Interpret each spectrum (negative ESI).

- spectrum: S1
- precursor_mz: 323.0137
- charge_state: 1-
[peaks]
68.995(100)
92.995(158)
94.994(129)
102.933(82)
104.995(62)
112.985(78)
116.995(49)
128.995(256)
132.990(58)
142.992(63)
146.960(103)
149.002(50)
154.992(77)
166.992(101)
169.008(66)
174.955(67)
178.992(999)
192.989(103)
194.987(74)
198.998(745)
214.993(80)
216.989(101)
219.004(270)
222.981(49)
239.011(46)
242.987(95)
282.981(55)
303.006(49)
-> Unknown. RT 8.6 min. CE 35.

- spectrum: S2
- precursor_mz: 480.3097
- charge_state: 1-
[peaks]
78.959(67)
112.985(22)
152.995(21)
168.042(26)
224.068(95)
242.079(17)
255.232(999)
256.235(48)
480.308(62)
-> Ion formula C23H47NO7P-; adduct and structure open. Likely class: Glycerophospholipids. Estimated probability 1.00. RT 8.6 min. CE 35.
Peak formulas, by exact mass: 480.308: C23H47NO7P- precursor; 255.232: C16H31O2-; 224.068: C7H15NO5P-; 78.959: O3P-

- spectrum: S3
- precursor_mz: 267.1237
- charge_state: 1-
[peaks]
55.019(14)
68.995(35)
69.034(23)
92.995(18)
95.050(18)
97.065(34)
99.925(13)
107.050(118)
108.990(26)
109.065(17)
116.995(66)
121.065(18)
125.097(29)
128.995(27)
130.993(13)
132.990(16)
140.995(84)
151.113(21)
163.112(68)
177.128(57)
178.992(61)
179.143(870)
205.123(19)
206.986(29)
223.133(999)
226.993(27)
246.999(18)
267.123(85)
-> C14H19O5-; most likely C14H20O5 as [M-H]-. No structure assigned. Estimated probability 0.99. RT 9.0 min. CE 35.
Peak formulas, by exact mass: 267.123: C14H19O5- precursor; 223.133: C13H19O3- (CO2 lost); 179.143: C12H19O- (C2O4 lost); 177.128: C12H17O- (C2H2O4 lost); 163.112: C11H15O-; 107.050: C7H7O-
Possible structures for C14H20O5 [M-H]- (probability): CCCCCc1oc(CCC(=O)O)c(C(=O)O)c1C 0.39; 2-(2-carboxyethyl)-4,5-dipropylfuran-3-carboxylic acid, CCCc1oc(CCC(=O)O)c(C(=O)O)c1CCC 0.05; none of these 0.56

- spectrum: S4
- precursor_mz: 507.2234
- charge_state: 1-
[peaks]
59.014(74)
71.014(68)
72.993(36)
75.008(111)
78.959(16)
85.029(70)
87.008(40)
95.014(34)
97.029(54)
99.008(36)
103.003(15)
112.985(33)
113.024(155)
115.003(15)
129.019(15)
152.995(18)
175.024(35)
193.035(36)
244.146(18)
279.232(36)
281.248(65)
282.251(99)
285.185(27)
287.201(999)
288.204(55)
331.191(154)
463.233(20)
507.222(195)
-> C26H35O10-; most likely C26H36O10 as [M-H]-. No structure assigned. Estimated probability 0.97. RT 9.0 min. CE 35.
Peak formulas, by exact mass: 507.222: C26H35O10- precursor; 287.201: C19H27O2-; 113.024: C5H5O3-; 97.029: C5H5O2-; 87.008: C3H3O3-; 85.029: C4H5O2-; 75.008: C2H3O3-; 71.014: C3H3O2-; 59.014: C2H3O2-

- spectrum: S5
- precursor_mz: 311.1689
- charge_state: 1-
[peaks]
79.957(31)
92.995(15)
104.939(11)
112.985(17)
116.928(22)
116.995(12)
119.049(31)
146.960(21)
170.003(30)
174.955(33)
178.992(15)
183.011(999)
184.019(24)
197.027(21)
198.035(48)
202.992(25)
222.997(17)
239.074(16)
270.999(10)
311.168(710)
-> C17H27O3S-; most likely C17H28O3S as [M-H]-. No structure assigned. Estimated probability 0.98. RT 9.4 min. CE 35.
Peak formulas, by exact mass: 311.168: C17H27O3S- precursor; 183.011: C8H7O3S-
Possible structures for C17H28O3S [M-H]- (probability): 4-undecan-3-ylbenzenesulfonic acid, CCCCCCCCC(CC)c1ccc(S(=O)(=O)O)cc1 0.13; 4-undecan-6-ylbenzenesulfonic acid, CCCCCC(CCCCC)c1ccc(S(=O)(=O)O)cc1 0.11; C11-LAS, CCCCCCC(CCCC)c1ccc(S(=O)(=O)O)cc1 0.07; 4-undecan-2-ylbenzenesulfonic acid, CCCCCCCCCC(C)c1ccc(S(=O)(=O)O)cc1 0.07; none of these 0.62

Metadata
Sample origin: Homo sapiens
Acquired on: Thermo Orbitrap Fusion Lumos Tribrid
Preparation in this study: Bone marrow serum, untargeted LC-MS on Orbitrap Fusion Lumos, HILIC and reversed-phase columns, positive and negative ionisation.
Treatment: CD19 CAR T cell therapy
Time: day 28 after CAR T infusion
Material: bone marrow serum
Method: reversed-phase negative
Clinical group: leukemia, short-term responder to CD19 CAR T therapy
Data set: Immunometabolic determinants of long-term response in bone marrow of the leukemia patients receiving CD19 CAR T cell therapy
